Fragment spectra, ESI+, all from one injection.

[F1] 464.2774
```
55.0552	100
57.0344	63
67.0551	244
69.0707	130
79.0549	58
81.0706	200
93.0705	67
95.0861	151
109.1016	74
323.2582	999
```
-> Lipid: LPE 17:2 (C22H42NO7P, [M+H]+). Collision energy 27.5.

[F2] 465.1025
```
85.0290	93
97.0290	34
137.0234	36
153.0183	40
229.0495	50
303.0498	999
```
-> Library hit: Hyperoside; C21H20O12; [M+H]+; O=c1c(OC2OC(CO)C(O)C(O)C2O)c(-c2ccc(O)c(O)c2)oc2cc(O)cc(O)c12. Alternative with the same formula: Isoquercitroside (O=c1c(OC2OC(C(O)CO)C(O)C2O)c(-c2ccc(O)c(O)c2)oc2cc(O)cc(O)c12). Collision energy 27.5.

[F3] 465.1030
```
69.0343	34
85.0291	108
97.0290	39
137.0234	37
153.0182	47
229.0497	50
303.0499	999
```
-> C21H20O12, seen as [M+H]+. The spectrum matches Hyperoside, O=c1c(OC2OC(CO)C(O)C(O)C2O)c(-c2ccc(O)c(O)c2)oc2cc(O)cc(O)c12 (MSI level 2). Could also be Isoquercitroside (O=c1c(OC2OC(C(O)CO)C(O)C2O)c(-c2ccc(O)c(O)c2)oc2cc(O)cc(O)c12). Compound class: Flavonoids. Collision energy 27.5.

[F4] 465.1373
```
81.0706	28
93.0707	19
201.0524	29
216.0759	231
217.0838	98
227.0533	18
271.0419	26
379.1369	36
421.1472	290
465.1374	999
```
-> Likely formula C20H26O11 ([M+Na]+, ion C20H26NaO11+). Collision energy 27.5.

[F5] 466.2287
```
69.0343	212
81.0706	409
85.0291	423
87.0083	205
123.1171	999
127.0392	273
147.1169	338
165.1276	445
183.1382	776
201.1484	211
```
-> Likely formula C20H32O11 ([M+NH4]+, ion C20H36NO11+). Collision energy 27.5.

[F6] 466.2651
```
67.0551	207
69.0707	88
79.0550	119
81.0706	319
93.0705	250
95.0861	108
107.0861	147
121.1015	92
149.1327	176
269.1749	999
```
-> Likely formula C21H36O10 ([M+NH4]+, ion C21H40NO10+). Collision energy 27.5.

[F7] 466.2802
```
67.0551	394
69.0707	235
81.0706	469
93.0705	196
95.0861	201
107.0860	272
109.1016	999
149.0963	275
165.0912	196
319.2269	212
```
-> The ion is C25H40NO7+. Likely class: Prenol lipids. Collision energy 27.5.

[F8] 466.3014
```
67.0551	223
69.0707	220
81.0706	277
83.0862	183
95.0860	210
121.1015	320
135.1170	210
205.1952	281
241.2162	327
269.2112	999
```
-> Likely formula C22H40O9 ([M+NH4]+, ion C22H44NO9+). Collision energy 27.5.

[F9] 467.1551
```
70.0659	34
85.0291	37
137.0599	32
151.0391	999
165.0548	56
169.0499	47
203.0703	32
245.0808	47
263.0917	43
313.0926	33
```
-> C22H27O11+ fits the precursor and fragments; [M+H]+ of C22H26O11. Structure not assigned. Collision energy 27.5.

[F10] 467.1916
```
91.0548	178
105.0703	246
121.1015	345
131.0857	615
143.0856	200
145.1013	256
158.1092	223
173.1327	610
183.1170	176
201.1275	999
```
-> Ion formula probably C23H31O10+. Collision energy 27.5.

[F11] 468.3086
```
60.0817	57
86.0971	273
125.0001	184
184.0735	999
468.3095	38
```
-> Lipid: LPC 14:0 (C22H46NO7P, [M+H]+). Collision energy 27.5.

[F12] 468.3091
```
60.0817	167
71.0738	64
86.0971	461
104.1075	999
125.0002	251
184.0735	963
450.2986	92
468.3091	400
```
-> Fragments are those of a lysophosphatidylcholine. Mass fits LPC 14:0, C22H46NO7P, as [M+H]+. Collision energy 27.5.

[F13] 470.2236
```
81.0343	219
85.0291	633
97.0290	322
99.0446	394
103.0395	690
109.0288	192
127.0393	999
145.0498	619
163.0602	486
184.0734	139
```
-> Likely formula C19H32O12 ([M+NH4]+, ion C19H36NO12+). Collision energy 27.5.

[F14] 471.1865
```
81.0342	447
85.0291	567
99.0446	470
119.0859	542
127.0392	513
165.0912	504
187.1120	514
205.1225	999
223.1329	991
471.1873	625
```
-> The ion is C22H31O11+. Collision energy 27.5.

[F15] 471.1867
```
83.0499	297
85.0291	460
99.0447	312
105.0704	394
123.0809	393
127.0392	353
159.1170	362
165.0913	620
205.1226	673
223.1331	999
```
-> The ion is C22H31O11+. Collision energy 27.5.

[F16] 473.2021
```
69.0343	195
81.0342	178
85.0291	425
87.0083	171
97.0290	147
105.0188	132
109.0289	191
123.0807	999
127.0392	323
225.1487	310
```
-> The ion is C22H33O11+. Collision energy 27.5.

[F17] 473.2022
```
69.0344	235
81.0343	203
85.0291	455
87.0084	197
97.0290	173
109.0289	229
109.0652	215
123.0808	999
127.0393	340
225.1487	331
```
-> The ion is C22H33O11+. Collision energy 27.5.

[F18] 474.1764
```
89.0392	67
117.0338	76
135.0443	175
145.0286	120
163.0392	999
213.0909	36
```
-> Likely formula C24H24O9 ([M+NH4]+, ion C24H28NO9+). Collision energy 27.5.

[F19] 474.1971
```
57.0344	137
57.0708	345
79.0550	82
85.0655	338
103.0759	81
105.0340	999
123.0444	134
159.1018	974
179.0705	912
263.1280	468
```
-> Level 4: C21H28O11 | [M+NH4]+. Collision energy 27.5.

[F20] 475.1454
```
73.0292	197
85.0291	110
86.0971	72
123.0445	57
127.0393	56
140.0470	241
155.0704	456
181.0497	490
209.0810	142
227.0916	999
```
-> The ion is C20H27O13+. Likely class: Organooxygen compounds. Collision energy 27.5.

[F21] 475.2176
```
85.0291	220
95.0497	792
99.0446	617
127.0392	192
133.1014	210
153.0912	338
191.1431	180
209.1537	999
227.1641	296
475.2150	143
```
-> The ion is C22H35O11+. Collision energy 27.5.

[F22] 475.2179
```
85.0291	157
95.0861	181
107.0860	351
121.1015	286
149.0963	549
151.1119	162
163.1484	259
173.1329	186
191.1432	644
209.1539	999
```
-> The ion is C22H35O11+. Collision energy 27.5.

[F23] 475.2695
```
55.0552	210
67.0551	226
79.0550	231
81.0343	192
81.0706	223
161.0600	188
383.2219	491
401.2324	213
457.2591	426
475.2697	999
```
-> The ion is C27H39O7+. Collision energy 27.5.

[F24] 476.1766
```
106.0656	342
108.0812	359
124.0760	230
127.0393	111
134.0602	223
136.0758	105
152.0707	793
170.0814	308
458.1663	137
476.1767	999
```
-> The ion is C20H30NO12+. Collision energy 27.5.

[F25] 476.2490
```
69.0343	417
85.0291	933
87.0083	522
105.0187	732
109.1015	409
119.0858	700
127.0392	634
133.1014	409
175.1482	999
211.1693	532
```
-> Likely formula C22H34O10 ([M+NH4]+, ion C22H38NO10+). Collision energy 27.5.

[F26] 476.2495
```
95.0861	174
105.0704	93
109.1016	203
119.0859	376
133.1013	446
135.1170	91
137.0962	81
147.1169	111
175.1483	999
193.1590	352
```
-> Likely formula C22H34O10 ([M+NH4]+, ion C22H38NO10+). Collision energy 27.5.
Structure candidates for C22H34O10 [M+NH4]+, most likely first: CC1=CC(=O)CC(C)(C)C1CCC(C)OC1OC(COC(=O)CC(=O)O)C(O)C(O)C1O: 0.26; something else: 0.74

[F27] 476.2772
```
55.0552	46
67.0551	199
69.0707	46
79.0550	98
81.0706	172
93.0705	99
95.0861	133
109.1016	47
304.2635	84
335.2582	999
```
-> Fragments are those of a lysophosphatidylethanolamine. Mass fits LPE 18:3, C23H42NO7P, as [M+H]+. Collision energy 27.5.

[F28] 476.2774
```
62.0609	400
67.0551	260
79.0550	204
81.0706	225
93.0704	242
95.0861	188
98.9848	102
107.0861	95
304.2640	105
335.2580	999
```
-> lysophosphatidylethanolamine; LPE 18:3; C23H42NO7P; [M+H]+. Collision energy 27.5.

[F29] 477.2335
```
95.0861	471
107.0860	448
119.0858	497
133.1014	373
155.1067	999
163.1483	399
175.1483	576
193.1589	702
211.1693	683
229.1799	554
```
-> Likely formula C22H36O11 ([M+H]+, ion C22H37O11+). Collision energy 27.5.

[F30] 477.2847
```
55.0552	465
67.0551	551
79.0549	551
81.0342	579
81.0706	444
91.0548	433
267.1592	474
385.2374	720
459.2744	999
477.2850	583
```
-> The ion is C27H41O7+. Collision energy 27.5.

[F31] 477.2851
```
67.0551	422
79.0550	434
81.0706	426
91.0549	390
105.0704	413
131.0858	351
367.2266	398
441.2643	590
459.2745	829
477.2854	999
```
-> The ion is C27H41O7+. Collision energy 27.5.

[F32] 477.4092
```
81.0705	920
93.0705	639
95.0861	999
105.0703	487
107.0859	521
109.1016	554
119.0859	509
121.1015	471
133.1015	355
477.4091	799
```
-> The ion is best explained as C34H53O+. Collision energy 27.5.

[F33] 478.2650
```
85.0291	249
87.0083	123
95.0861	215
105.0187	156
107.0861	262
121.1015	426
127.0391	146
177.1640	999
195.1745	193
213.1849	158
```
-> Likely formula C22H36O10 ([M+NH4]+, ion C22H40NO10+). Collision energy 27.5.

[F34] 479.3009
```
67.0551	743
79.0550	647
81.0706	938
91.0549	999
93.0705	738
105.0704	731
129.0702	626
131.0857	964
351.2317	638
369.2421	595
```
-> The ion is C27H43O7+. Collision energy 27.5.

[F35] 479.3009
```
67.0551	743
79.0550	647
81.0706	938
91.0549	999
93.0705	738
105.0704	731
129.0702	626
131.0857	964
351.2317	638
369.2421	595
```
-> The ion is C27H43O7+. Collision energy 27.5.

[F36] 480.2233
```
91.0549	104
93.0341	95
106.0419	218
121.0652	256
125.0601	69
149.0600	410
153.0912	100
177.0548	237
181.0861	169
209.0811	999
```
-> Likely formula C24H30O9 ([M+NH4]+, ion C24H34NO9+). Collision energy 27.5.

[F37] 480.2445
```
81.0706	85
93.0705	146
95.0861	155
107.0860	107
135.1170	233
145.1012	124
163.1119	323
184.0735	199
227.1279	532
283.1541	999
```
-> Likely formula C21H34O11 ([M+NH4]+, ion C21H38NO11+). Collision energy 27.5.

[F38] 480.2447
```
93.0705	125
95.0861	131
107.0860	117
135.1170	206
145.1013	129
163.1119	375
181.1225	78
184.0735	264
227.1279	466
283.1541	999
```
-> Likely formula C21H34O11 ([M+NH4]+, ion C21H38NO11+). Collision energy 27.5.

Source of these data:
Study organism: Canna indica
Acquired on: Q Exactive
Study: Reference metabolome of Canna indica, several tissues, redundant spectra removed
